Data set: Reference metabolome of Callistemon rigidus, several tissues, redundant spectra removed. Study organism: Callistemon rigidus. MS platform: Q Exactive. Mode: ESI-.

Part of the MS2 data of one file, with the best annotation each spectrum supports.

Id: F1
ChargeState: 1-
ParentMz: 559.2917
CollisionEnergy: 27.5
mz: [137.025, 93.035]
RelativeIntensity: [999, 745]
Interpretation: Tentative composition C31H43O9-. Estimated probability 0.53.
Peaks: 137.025 C7H5O3-; 93.035 C6H5O-

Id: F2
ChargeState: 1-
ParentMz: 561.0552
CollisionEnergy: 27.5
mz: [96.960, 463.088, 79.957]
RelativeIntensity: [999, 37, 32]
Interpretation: Level 4: C21H22O16S | [M-H]-.
Peaks: 96.960 HO4S-

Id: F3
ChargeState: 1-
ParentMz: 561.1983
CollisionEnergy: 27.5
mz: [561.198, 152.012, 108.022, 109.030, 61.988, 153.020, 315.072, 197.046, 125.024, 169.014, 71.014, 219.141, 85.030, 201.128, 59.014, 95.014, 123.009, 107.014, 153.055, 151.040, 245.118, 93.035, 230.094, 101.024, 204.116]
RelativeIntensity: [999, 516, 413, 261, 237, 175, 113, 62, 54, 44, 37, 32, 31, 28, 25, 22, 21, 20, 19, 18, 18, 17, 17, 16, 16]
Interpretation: Ion formula C28H33O12-; adduct and structure open. Estimated probability 0.94.
Peaks: 561.198 C28H33O12- precursor; 315.072 C13H15O9-; 201.128 C14H17O-; 197.046 C9H9O5-; 169.014 C7H5O5-; 153.020 C7H5O4-; 152.012 C7H4O4-•; 125.024 C6H5O3-; 109.030 C6H5O2-; 108.022 C6H4O2-•; 95.014 C5H3O2-; 85.030 C4H5O2-; 71.014 C3H3O2-; 59.014 C2H3O2-

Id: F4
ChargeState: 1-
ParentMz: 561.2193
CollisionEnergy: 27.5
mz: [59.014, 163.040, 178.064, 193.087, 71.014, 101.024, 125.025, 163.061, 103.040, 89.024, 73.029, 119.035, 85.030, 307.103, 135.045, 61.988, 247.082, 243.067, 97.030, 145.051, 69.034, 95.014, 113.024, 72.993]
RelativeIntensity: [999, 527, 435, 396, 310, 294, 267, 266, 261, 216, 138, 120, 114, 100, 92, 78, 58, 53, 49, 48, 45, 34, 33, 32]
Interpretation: Ion formula C25H37O14-; adduct and structure open. Estimated probability 0.98.
Peaks: 307.103 C12H19O9-; 247.082 C10H15O7-; 243.067 C14H11O4-; 193.087 C11H13O3-; 178.064 C10H10O3-•; 163.061 C6H11O5-; 163.040 C9H7O3-; 145.051 C6H9O4-; 135.045 C8H7O2-; 125.025 C6H5O3-; 119.035 C4H7O4-; 103.040 C4H7O3-; 101.024 C4H5O3-; 97.030 C5H5O2-; 89.024 C3H5O3-; 85.030 C4H5O2-; 73.029 C3H5O2-; 71.014 C3H3O2-; 69.034 C4H5O-; 59.014 C2H3O2-

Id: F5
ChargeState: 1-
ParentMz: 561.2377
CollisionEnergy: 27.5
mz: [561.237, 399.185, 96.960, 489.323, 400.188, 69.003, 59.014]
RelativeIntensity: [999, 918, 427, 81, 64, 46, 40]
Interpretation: Likely formula C26H42O11S ([M-H]-, ion C26H41O11S-). Estimated probability 0.99.
Candidates for C26H42O11S [M-H]-, with the chance of each: CC1(C(=O)OC2OC(CO)C(O)C(O)C2O)CCCC2(C)C3CCC4CC3(CCC12)CC4COS(=O)(=O)O (in silico) 5%; CC1(OS(=O)(=O)O)CC23CCC4C(C)(C(=O)OC5OC(CO)C(O)C(O)C5O)CCCC4(C)C2CCC1C3 (in silico) 4%; CC1(CCOS(=O)(=O)O)CCC2C(=CCC3C(C)(C(=O)OC4OC(CO)C(O)C(O)C4O)CCCC23C)C1 (in silico) 3%; not listed 88%
Peaks: 561.237 C26H41O11S- precursor; 399.185 C20H31O6S-; 96.960 HO4S-; 59.014 C2H3O2-

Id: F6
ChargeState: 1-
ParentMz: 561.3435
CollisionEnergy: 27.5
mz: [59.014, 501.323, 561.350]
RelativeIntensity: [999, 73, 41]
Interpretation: Likely formula C32H50O8 ([M-H]-, ion C32H49O8-). Estimated probability 0.70.
Candidates for C32H50O8 [M-H]-, with the chance of each: Hemslecin A, CC(=O)OC(C)(C)CCC(=O)C(C)(O)C1C(O)CC2(C)C3CC=C4C(CC(O)C(O)C4(C)C)C3(C)C(=O)CC12C 16%; not listed 84%
Peaks: 561.350 C32H49O8- precursor; 501.323 C30H45O6- (loss of C2H4O2); 59.014 C2H3O2-

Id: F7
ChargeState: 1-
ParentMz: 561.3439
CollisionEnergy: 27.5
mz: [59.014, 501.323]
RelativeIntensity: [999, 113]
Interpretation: Ion formula C32H49O8-; adduct and structure open. Estimated probability 0.96.
Peaks: 501.323 C30H45O6- (loss of C2H4O2); 59.014 C2H3O2-

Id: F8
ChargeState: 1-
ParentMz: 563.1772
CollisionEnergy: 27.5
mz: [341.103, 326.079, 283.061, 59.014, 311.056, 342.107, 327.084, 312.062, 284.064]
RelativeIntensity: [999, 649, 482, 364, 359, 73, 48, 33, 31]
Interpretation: Likely formula C25H28O11 ([M+CH3COO]-, ion C27H31O13-). Estimated probability 0.93.
Candidates for C25H28O11 [M+CH3COO]-, with the chance of each: COc1ccc(-c2coc3c(C)c(OC)cc(OC4OC(CO)C(O)C(O)C4O)c3c2=O)cc1OC 30%; not listed 70%
Peaks: 341.103 C19H17O6-; 326.079 C18H14O6-•; 311.056 C17H11O6-; 283.061 C16H11O5-; 59.014 C2H3O2-

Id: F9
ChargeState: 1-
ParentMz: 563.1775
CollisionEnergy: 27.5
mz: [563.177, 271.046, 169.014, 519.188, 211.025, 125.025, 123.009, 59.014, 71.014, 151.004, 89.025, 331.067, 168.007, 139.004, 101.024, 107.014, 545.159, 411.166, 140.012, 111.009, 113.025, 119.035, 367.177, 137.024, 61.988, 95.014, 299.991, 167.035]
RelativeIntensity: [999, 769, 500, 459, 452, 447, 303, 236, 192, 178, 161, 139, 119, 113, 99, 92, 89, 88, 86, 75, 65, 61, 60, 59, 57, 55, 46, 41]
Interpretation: Likely formula C27H32O13 ([M-H]-, ion C27H31O13-). Estimated probability 0.95.
Peaks: 563.177 C27H31O13- precursor; 519.188 C26H31O11- (loss of CO2); 411.166 C20H27O9-; 367.177 C19H27O7-; 331.067 C13H15O10-; 271.046 C11H11O8-; 211.025 C9H7O6-; 169.014 C7H5O5-; 168.007 C7H4O5-•; 167.035 C8H7O4-; 140.012 C6H4O4-•; 137.024 C7H5O3-; 125.025 C6H5O3-; 119.035 C4H7O4-; 113.025 C5H5O3-; 111.009 C5H3O3-; 101.024 C4H5O3-; 95.014 C5H3O2-; 89.025 C3H5O3-; 71.014 C3H3O2-; 59.014 C2H3O2-

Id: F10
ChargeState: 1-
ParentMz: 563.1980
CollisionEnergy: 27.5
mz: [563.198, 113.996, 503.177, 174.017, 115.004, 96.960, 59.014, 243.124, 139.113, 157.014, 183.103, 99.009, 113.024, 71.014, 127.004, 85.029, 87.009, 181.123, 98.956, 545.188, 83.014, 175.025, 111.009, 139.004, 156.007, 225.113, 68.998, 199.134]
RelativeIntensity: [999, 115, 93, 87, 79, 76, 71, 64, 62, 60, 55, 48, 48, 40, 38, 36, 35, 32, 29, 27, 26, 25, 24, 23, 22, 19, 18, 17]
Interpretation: Tentative composition C24H35O15-. Estimated probability 0.89.
Peaks: 563.198 C24H35O15- precursor; 545.188 C24H33O14- (loss of H2O); 503.177 C22H31O13- (loss of C2H4O2); 243.124 C12H19O5-; 225.113 C12H17O4-; 199.134 C11H19O3-; 183.103 C10H15O3-; 175.025 C6H7O6-; 174.017 C6H6O6-•; 157.014 C6H5O5-; 156.007 C6H4O5-•; 139.113 C9H15O-; 127.004 C5H3O4-; 115.004 C4H3O4-; 113.996 C4H2O4-•; 113.024 C5H5O3-; 111.009 C5H3O3-; 99.009 C4H3O3-; 87.009 C3H3O3-; 85.029 C4H5O2-; 83.014 C4H3O2-; 71.014 C3H3O2-; 68.998 C3HO2-; 59.014 C2H3O2-

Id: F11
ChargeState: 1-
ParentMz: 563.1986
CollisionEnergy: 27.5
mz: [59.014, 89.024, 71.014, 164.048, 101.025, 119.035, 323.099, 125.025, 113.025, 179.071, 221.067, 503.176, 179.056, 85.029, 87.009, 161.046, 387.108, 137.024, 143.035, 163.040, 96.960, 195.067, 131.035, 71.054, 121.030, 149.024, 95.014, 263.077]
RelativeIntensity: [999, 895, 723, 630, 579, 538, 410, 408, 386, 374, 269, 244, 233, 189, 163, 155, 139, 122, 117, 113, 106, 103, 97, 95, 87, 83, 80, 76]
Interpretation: Ion formula C24H35O15-; adduct and structure open. Estimated probability 0.99.
Peaks: 503.176 C22H31O13- (loss of C2H4O2); 323.099 C12H19O10-; 263.077 C10H15O8-; 221.067 C8H13O7-; 195.067 C10H11O4-; 179.071 C10H11O3-; 179.056 C6H11O6-; 164.048 C9H8O3-•; 163.040 C9H7O3-; 161.046 C6H9O5-; 149.024 C8H5O3-; 143.035 C6H7O4-; 137.024 C7H5O3-; 131.035 C5H7O4-; 125.025 C6H5O3-; 121.030 C7H5O2-; 119.035 C4H7O4-; 113.025 C5H5O3-; 101.025 C4H5O3-; 95.014 C5H3O2-; 89.024 C3H5O3-; 87.009 C3H3O3-; 85.029 C4H5O2-; 71.014 C3H3O2-; 59.014 C2H3O2-

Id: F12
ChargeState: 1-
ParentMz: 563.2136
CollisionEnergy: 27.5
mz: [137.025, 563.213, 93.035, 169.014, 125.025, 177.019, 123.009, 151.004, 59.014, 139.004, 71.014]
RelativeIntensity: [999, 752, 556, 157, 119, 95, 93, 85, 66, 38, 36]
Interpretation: Likely formula C28H36O12 ([M-H]-, ion C28H35O12-). Estimated probability 0.98.
Peaks: 563.213 C28H35O12- precursor; 177.019 C9H5O4-; 169.014 C7H5O5-; 137.025 C7H5O3-; 125.025 C6H5O3-; 93.035 C6H5O-; 59.014 C2H3O2-
